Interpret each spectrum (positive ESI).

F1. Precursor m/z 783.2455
strong (>30%): 783.245 [C37H44NaO17+ (precursor)]
medium (5-30%): 441.151 [C22H26NaO8+] 440.143 [C22H25NaO8+•] 365.084 [C15H18NaO9+]
weak (<5%): 519.147 [C23H28NaO12+] 489.136 [C22H26NaO11+] 439.137 [C22H24NaO8+] 425.120 [C21H22NaO8+] 366.085 331.117 [C18H19O6+] 220.034 [C9H9NaO5+•] 181.049 [C9H9O4+] 167.070 [C9H11O3+] 167.031 [C6H8NaO4+] 133.086 [C6H13O3+] 131.086 [C10H11+] 107.049 [C7H7O+] 105.070 [C8H9+] 89.060 [C4H9O2+] 83.049 [C5H7O+] 81.033 [C5H5O+] 79.054 [C6H7+]
Best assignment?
C37H44NaO17+; most likely C37H44O17 as [M+Na]+. No structure assigned. Likely class: Lignan glycosides. Confidence 0.94. Retention time: 4.0 min.
Candidates for C37H44O17 [M+Na]+, with the chance of each: COc1cc(C(=O)OCC2OC(Oc3c(OC)cc(C4OCC5C(c6cc(OC)c(O)c(OC)c6)OCC45)cc3OC)C(O)C(O)C2O)cc(OC)c1O (in silico), p=18% | none of these, p=82%

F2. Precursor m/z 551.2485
strong (>30%): 181.049 [C9H9O4+]
medium (5-30%): 343.102 [C15H19O9+] 199.060 [C9H11O5+] 191.143 [C13H19O+] 137.096 [C9H13O+] 133.101 [C10H13+]
weak (<5%): 533.317 325.091 [C15H17O8+] 182.053 155.070 149.132 107.085
Which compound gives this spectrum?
C28H39O11+; most likely C28H38O11 as [M+H]+. No structure assigned. Likely class: Tannins. Confidence 0.97. Retention time: 4.1 min.
Candidates for C28H38O11 [M+H]+, with the chance of each: COc1cc(C(=O)OCC2OC(OC(C)C=CC3C(C)=CC(=O)CC3(C)C)C(O)C(O)C2O)cc(OC)c1O (in silico), p=22% | none of these, p=78%

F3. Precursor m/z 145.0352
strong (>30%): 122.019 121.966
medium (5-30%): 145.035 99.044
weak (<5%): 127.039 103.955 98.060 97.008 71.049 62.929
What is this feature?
Unknown. Retention time: 4.1 min.

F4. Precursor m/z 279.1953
strong (>30%): 175.112 [C12H15O+] 149.023 127.112 [C8H15O+] 109.065 [C7H9O+]
medium (5-30%): 279.196 [C17H27O3+ (precursor)] 261.185 [C17H25O2+ loss of H2O] 237.091 225.091 211.169 [C13H23O2+ loss of C4H4O] 211.075 193.159 [C13H21O+ loss of C4H6O2] 193.122 [C12H17O2+ loss of C5H10O] 155.106 [C9H15O2+] 125.096 [C8H13O+] 111.080 [C7H11O+] 107.085 [C8H11+] 105.070 [C8H9+] 99.044 [C5H7O2+] 95.086 [C7H11+] 93.070 [C7H9+] 81.070 [C6H9+] 71.049 [C4H7O+]
Best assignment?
Composition C17H27O3+; not identified further. Confidence 0.99. Retention time: 4.1 min.

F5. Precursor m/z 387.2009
strong (>30%): 387.201 [C19H31O8+ (precursor)] 213.112 [C11H17O4+] 189.112 [C9H17O4+] 175.096 [C8H15O4+] 143.070 [C7H11O3+] 125.096 [C8H13O+] 111.080 [C7H11O+] 97.101 [C7H13+] 83.085 [C6H11+] 69.070 [C5H9+]
medium (5-30%): 337.107 319.096 305.080 227.128 [C12H19O4+] 199.096 [C10H15O4+] 191.070 [C11H11O3+] 167.070 [C9H11O3+] 161.081 [C7H13O4+] 157.086 [C8H13O3+] 137.060 [C8H9O2+] 97.065 [C6H9O+] 55.055 [C4H7+]
Identity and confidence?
Composition C19H31O8+; not identified further. Confidence 0.96. Retention time: 4.3 min.

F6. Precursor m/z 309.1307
strong (>30%): 309.131 [C14H22NaO6+ (precursor)]
medium (5-30%): 291.195 273.184 163.111 [C11H15O+] 125.096 [C8H13O+] 123.080 [C8H11O+] 99.044 [C5H7O2+] 83.049 [C5H7O+]
weak (<5%): 223.132 [C13H19O3+ loss of CH3NaO3] 205.122 [C13H17O2+] 149.096 [C10H13O+] 137.060 [C8H9O2+] 135.080 [C9H11O+] 133.065 [C9H9O+] 127.112 [C8H15O+] 121.101 [C9H13+] 109.065 [C7H9O+] 107.085 [C8H11+] 95.085 [C7H11+] 93.070 [C7H9+] 85.065 [C5H9O+] 71.049 [C4H7O+]
Annotation?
Composition C14H22NaO6+; not identified further. This ion alone may not settle the call. Confidence 0.91. Retention time: 4.4 min.

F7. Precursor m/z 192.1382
strong (>30%): 192.138 [C12H18NO+ (precursor)] 119.049 [C8H7O+ loss of C4H11N]
medium (5-30%): 175.148 161.060 135.117 [C10H15+ loss of C2H3NO] 133.101 [C10H13+ loss of C2H5NO] 133.065 [C9H9O+ loss of C3H9N] 105.070 [C8H9+ loss of C4H9NO] 100.076 [C5H10NO+ loss of C7H8]
weak (<5%): 175.112 [C12H15O+ loss of NH3] 147.117 [C11H15+ loss of CH3NO] 135.080 [C9H11O+ loss of C3H7N] 131.086 [C10H11+ loss of C2H7NO] 120.052 119.085 [C9H11+ loss of C3H7NO] 109.065 [C7H9O+ loss of C5H9N] 107.085 [C8H11+ loss of C4H7NO] 105.034 [C7H5O+ loss of C5H13N] 95.085 [C7H11+ loss of C5H7NO] 93.070 [C7H9+ loss of C5H9NO] 91.054 [C7H7+] 72.044 [C3H6NO+]
What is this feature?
C12H18NO+; most likely C12H17NO as [M+H]+. No structure assigned. Confidence 0.97. Retention time: 4.5 min.
Candidates for C12H17NO [M+H]+, with the chance of each: DEET, CCN(CC)C(=O)c1cccc(C)c1, p=38% | N,N-diethyl-4-methylbenzamide, CCN(CC)C(=O)c1ccc(C)cc1, p=6% | none of these, p=56%

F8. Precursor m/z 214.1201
strong (>30%): 214.120 [C12H17NNaO+ (precursor)] 161.132 [C12H17+ loss of NNaO] 95.085 [C7H11+] 81.070 [C6H9+]
medium (5-30%): 197.154 195.102 179.143 153.091 149.941 137.132 [C10H17+ loss of C2NNaO] 133.101 [C10H13+ loss of C2H4NNaO] 119.085 [C9H11+ loss of C3H6NNaO] 111.080 [C7H11O+] 109.101 [C8H13+] 107.085 [C8H11+] 97.065 [C6H9O+] 93.070 [C7H9+] 88.076 [C4H10NO+] 85.065 [C5H9O+] 83.085 [C6H11+] 69.070 [C5H9+] 67.054 [C5H7+]
Annotation?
C12H17NNaO+; most likely C12H17NO as [M+Na]+. No structure assigned. This ion alone may not settle the call. Confidence 0.91. Retention time: 4.7 min.

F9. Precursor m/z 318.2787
strong (>30%): 318.279 [C21H36NO+ (precursor)]
medium (5-30%): 226.216 [C14H28NO+ loss of C7H8] 91.054 [C7H7+] 58.065 [C3H8N+]
weak (<5%): 277.179 227.220 95.085 92.057
Identity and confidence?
Composition C21H36NO+; not identified further. Likely class: Benzene and substituted derivatives. Confidence 1.00. Retention time: 4.8 min.

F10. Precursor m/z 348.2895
strong (>30%): 348.289 [C22H38NO2+ (precursor)] 91.054 [C7H7+]
medium (5-30%): 256.227 [C15H30NO2+ loss of C7H8] 58.065 [C3H8N+]
weak (<5%): 331.189 307.152 257.231 149.096 [C10H13O+] 135.080 [C9H11O+] 133.101 [C10H13+] 125.096 [C8H13O+] 123.080 [C8H11O+] 119.086 [C9H11+] 113.060 [C6H9O2+] 109.101 [C8H13+] 109.065 [C7H9O+] 107.085 [C8H11+] 99.044 [C5H7O2+] 95.085 [C7H11+] 95.049 [C6H7O+] 93.070 [C7H9+] 92.058
Annotation?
C22H38NO2+; most likely C22H38NO2 as [M]+. No structure assigned. Confidence 0.94. Retention time: 4.9 min.
Candidates for C22H38NO2 [M]+, with the chance of each: C[N+](C)(CCCCCCCCCCCCC(=O)O)Cc1ccccc1 (in silico), p=19% | none of these, p=81%

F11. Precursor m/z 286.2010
strong (>30%): 155.107 [C9H15O2+] 113.060 [C6H9O2+]
medium (5-30%): 186.221 [C12H28N+ loss of C3O4] 137.096 [C9H13O+] 132.102 [C6H14NO2+] 119.086 [C9H11+] 109.101 [C8H13+] 95.086 [C7H11+] 93.070 [C7H9+] 86.096 [C5H12N+] 81.070 [C6H9+] 69.034 [C4H5O+]
weak (<5%): 254.090 226.216 121.101 107.086 [C8H11+] 99.080 85.028 83.085 69.070 67.054 55.054
Best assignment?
Composition C15H28NO4+; not identified further. Likely class: Carboxylic acids and derivatives. Confidence 0.99. Retention time: 5.0 min.

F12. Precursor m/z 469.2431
strong (>30%): 469.242 [C24H37O9+ (precursor)] 189.112 [C9H17O4+] 125.096 [C8H13O+] 97.101 [C7H13+]
medium (5-30%): 281.137 227.128 [C12H19O4+] 225.111 [C12H17O4+] 189.091 [C12H13O2+] 179.106 [C11H15O2+] 171.102 [C9H15O3+] 161.096 [C11H13O+] 151.112 [C10H15O+] 135.080 [C9H11O+] 133.101 [C10H13+] 109.101 [C8H13+] 107.085 [C8H11+] 93.070 [C7H9+] 91.054 [C7H7+] 83.086 [C6H11+] 81.070 [C6H9+] 67.054 [C5H7+] 55.055 [C4H7+]
What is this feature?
Tentative composition C24H37O9+. Confidence 0.57. Retention time: 5.0 min.

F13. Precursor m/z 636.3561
strong (>30%): 415.233 [C21H35O8+] 413.217 [C21H33O8+] 245.138 [C12H21O5+] 227.128 [C12H19O4+] 189.112 [C9H17O4+] 151.075 [C9H11O2+] 125.096 [C8H13O+]
medium (5-30%): 601.323 [C30H49O12+ loss of H2O + NH3] 583.309 [C30H47O11+ loss of 2 H2O + NH3] 565.299 [C30H45O10+ loss of H9NO3] 431.227 [C21H35O9+] 419.241 397.222 [C21H33O7+] 395.206 309.168 225.112 [C12H17O4+] 171.102 [C9H15O3+] 123.080 [C8H11O+] 107.085 [C8H11+] 97.101 [C7H13+] 95.085 [C7H11+] 81.070 [C6H9+]
Which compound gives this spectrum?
C30H54NO13+; most likely C30H50O13 as [M+NH4]+. No structure assigned. Confidence 0.93. Retention time: 5.3 min.

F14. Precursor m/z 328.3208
strong (>30%): 328.321 [C20H42NO2+ (precursor)]
weak (<5%): 245.069 231.054 188.164 [C10H22NO2+] 186.221 [C12H28N+] 125.096 [C8H13O+] 111.080 [C7H11O+] 109.101 [C8H13+] 107.086 [C8H11+] 99.044 [C5H7O2+] 97.101 [C7H13+] 95.085 [C7H11+] 93.070 [C7H9+] 83.085 [C6H11+] 81.070 [C6H9+] 69.070 [C5H9+] 55.055 [C4H7+]
What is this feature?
C20H42NO2+; most likely C20H42NO2 as [M]+. No structure assigned. Likely class: Fatty Acyls. Confidence 0.74. Retention time: 5.4 min.

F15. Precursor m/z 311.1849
strong (>30%): 237.112 [C13H17O4+ loss of C4H10O] 209.117 [C12H17O3+]
medium (5-30%): 311.185 [C17H27O5+ (precursor)] 293.211 293.174 [C17H25O4+ loss of H2O] 275.200 255.122 [C13H19O5+ loss of C4H8] 238.115 210.120 153.054 [C8H9O3+] 125.096 [C8H13O+] 107.085 [C8H11+] 99.044 [C5H7O2+] 95.085 [C7H11+] 81.070 [C6H9+] 57.070 [C4H9+]
weak (<5%): 155.107 [C9H15O2+] 127.112 [C8H15O+] 111.044 109.101 [C8H13+] 99.080 93.070 [C7H9+]
What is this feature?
Composition C17H27O5+; not identified further. Confidence 0.99. Retention time: 5.4 min.

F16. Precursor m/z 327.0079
strong (>30%): 98.984
medium (5-30%): 251.000 174.992 89.060
weak (<5%): 307.130 291.195 245.069 139.112 137.060 125.096 [C8H13O+] 121.101 116.995 107.086 97.101 95.085 93.070 [C7H9+] 83.085 81.070 71.086 69.070 57.070 55.054
Identity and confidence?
Composition C9H19Cl3O4P+; not identified further. Likely class: Organic phosphoric acids and derivatives. Confidence 0.98. Retention time: 5.5 min.
Candidates for C9H18Cl3O4P [M+H]+, with the chance of each: Tris(1-chloro-2-propyl)phosphate, CC(CCl)OP(=O)(OC(C)CCl)OC(C)CCl, p=28% | bis(1-chloropropan-2-yl) 2-chloropropyl phosphate, CC(Cl)COP(=O)(OC(C)CCl)OC(C)CCl, p=5% | Tris(2-chloropropyl) phosphate, CC(Cl)COP(=O)(OCC(C)Cl)OCC(C)Cl, p=4% | none of these, p=63%

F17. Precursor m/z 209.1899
strong (>30%): 209.190 [C14H25O+ (precursor)] 153.127 [C10H17O+ loss of C4H8]
medium (5-30%): 177.055 169.050 167.143 [C11H19O+ loss of C3H6] 151.112 [C10H15O+ loss of C4H10] 149.060 135.117 [C10H15+ loss of C4H10O] 133.101 125.096 [C8H13O+ loss of C6H12] 123.080 [C8H11O+ loss of C6H14] 121.101 [C9H13+ loss of C5H12O] 121.065 111.080 [C7H11O+ loss of C7H14] 109.101 [C8H13+] 107.085 [C8H11+] 95.085 [C7H11+] 93.070 [C7H9+] 85.101 [C6H13+] 83.086 [C6H11+] 57.070 [C4H9+] 55.018 [C3H3O+]
Which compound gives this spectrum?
Composition C14H25O+; not identified further. Confidence 1.00. Retention time: 5.5 min.

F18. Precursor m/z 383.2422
strong (>30%): 383.244 [C21H35O6+ (precursor)] 173.117 [C9H17O3+] 109.101 [C8H13+] 67.054 [C5H7+]
medium (5-30%): 155.107 [C9H15O2+] 137.096 [C9H13O+] 125.096 [C8H13O+] 119.086 [C9H11+] 111.080 [C7H11O+] 107.085 [C8H11+] 99.044 [C5H7O2+] 95.085 [C7H11+] 93.070 [C7H9+] 91.054 [C7H7+] 83.085 [C6H11+] 81.070 [C6H9+] 71.049 [C4H7O+]
weak (<5%): 121.101 110.104 97.065 85.065 59.049 [C3H7O+]
Best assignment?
Tentative composition C21H35O6+. This ion alone may not settle the call. Confidence 0.76. Retention time: 5.5 min.

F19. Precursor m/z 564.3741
strong (>30%): 387.238 [C20H35O7+] 369.227 359.243 [C19H35O6+] 245.138 [C12H21O5+] 227.128 [C12H19O4+] 189.112 [C9H17O4+] 125.096 [C8H13O+] 97.101 [C7H13+]
medium (5-30%): 529.338 [C28H49O9+ loss of H2O + NH3] 447.276 421.259 363.213 217.143 [C11H21O4+] 153.091 [C9H13O2+] 143.106 [C8H15O2+] 123.042 107.086 [C8H11+] 99.044 [C5H7O2+] 95.086 [C7H11+] 83.086 [C6H11+] 81.070 [C6H9+] 55.055 [C4H7+]
Identity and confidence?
C28H54NO10+; most likely C28H50O10 as [M+NH4]+. No structure assigned. Confidence 0.92. Retention time: 5.6 min.

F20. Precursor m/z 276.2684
strong (>30%): 276.268 [C19H34N+ (precursor)] 91.054 [C7H7+]
medium (5-30%): 184.206 [C12H26N+ loss of C7H8] 58.065 [C3H8N+]
weak (<5%): 185.209 92.057
Identity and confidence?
Composition C19H34N+; not identified further. Likely class: Benzene and substituted derivatives. Confidence 1.00. Retention time: 5.6 min.

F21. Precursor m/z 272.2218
strong (>30%): 254.211 [C15H28NO2+ loss of H2O] 227.200 [C14H27O2+ loss of CH3NO] 226.216 [C14H28NO+ loss of CH2O2] 209.190 [C14H25O+ loss of CH5NO2] 191.179 [C14H23+ loss of CH7NO3] 135.117 [C10H15+] 109.101 [C8H13+] 97.101 [C7H13+] 95.085 [C7H11+] 83.085 [C6H11+] 81.070 [C6H9+] 71.060 69.070 [C5H9+] 57.070 [C4H9+]
medium (5-30%): 255.193 230.248 139.112 [C9H15O+] 125.096 [C8H13O+] 121.101 [C9H13+] 111.117 [C8H15+] 89.071 71.086 [C5H11+]
What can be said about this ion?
Composition C15H30NO3+; not identified further. Confidence 1.00. Retention time: 5.7 min.

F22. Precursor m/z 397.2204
strong (>30%): 397.221 [C21H33O7+ (precursor)] 245.138 [C12H21O5+] 189.112 [C9H17O4+] 125.096 [C8H13O+] 97.101 [C7H13+]
medium (5-30%): 227.128 [C12H19O4+] 190.115 171.101 [C9H15O3+] 153.091 [C9H13O2+] 143.107 [C8H15O2+] 135.080 [C9H11O+] 109.101 [C8H13+] 107.085 [C8H11+] 93.070 [C7H9+] 83.085 [C6H11+] 81.070 [C6H9+] 79.054 [C6H7+] 67.054 [C5H7+] 55.055 [C4H7+]
weak (<5%): 126.099 119.085 [C9H11+] 69.034 [C4H5O+]
What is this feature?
Composition C21H33O7+; not identified further. Possibly formed in the source. Confidence 0.93. Retention time: 5.8 min.

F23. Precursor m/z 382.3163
strong (>30%): 59.049 [C3H7O+]
medium (5-30%): 365.289 [C19H41O6+ loss of NH3] 173.154 [C10H21O2+] 171.063 117.091 [C6H13O2+] 115.112 [C7H15O+] 109.101 [C8H13+] 57.070 [C4H9+]
weak (<5%): 175.134 125.096 123.080 119.086 107.085 101.096 97.101 95.085 81.070 71.049 67.054
Annotation?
C19H44NO6+; most likely C19H40O6 as [M+NH4]+. No structure assigned. Likely class: Organooxygen compounds. Confidence 0.95. Retention time: 5.8 min.
Candidates for C19H40O6 [M+NH4]+, with the chance of each: 5,8,11,14-tetramethyl-4,7,10,13,16-pentaoxaicosan-2-ol, CCCCOCC(C)OCC(C)OCC(C)OCC(C)OCC(C)O, p=21% | CCCCOC(C)COC(C)COC(C)COC(C)COC(C)CO, p=10% | CC(C)COC(C)COC(C)COC(C)COC(C)COC(C)CO, p=6% | none of these, p=63%

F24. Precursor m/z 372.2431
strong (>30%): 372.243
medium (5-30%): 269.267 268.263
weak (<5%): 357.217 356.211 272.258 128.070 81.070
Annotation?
Unknown. Retention time: 5.8 min.

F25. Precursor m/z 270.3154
strong (>30%): 270.315 [C18H40N+ (precursor)] 186.222 [C12H28N+ loss of C6H12]
medium (5-30%): 187.224 109.101 95.085 81.070
weak (<5%): 217.194 158.190 123.117 121.101 111.117 107.086 97.101 [C7H13+] 93.070 85.101 [C6H13+] 85.065 83.085 71.085 [C5H11+] 71.049 69.070 67.054 57.070 [C4H9+]
What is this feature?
Composition C18H40N+; not identified further. Confidence 1.00. Retention time: 5.9 min.

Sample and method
Source given for the study: built environment
Acquired on: Q Exactive
Setting: research building
Material: wood surface swab
Surface location: dining_area_table
Method: C18 positive ESI Q Exactive Plus
Extract: 50% ethanol
Project: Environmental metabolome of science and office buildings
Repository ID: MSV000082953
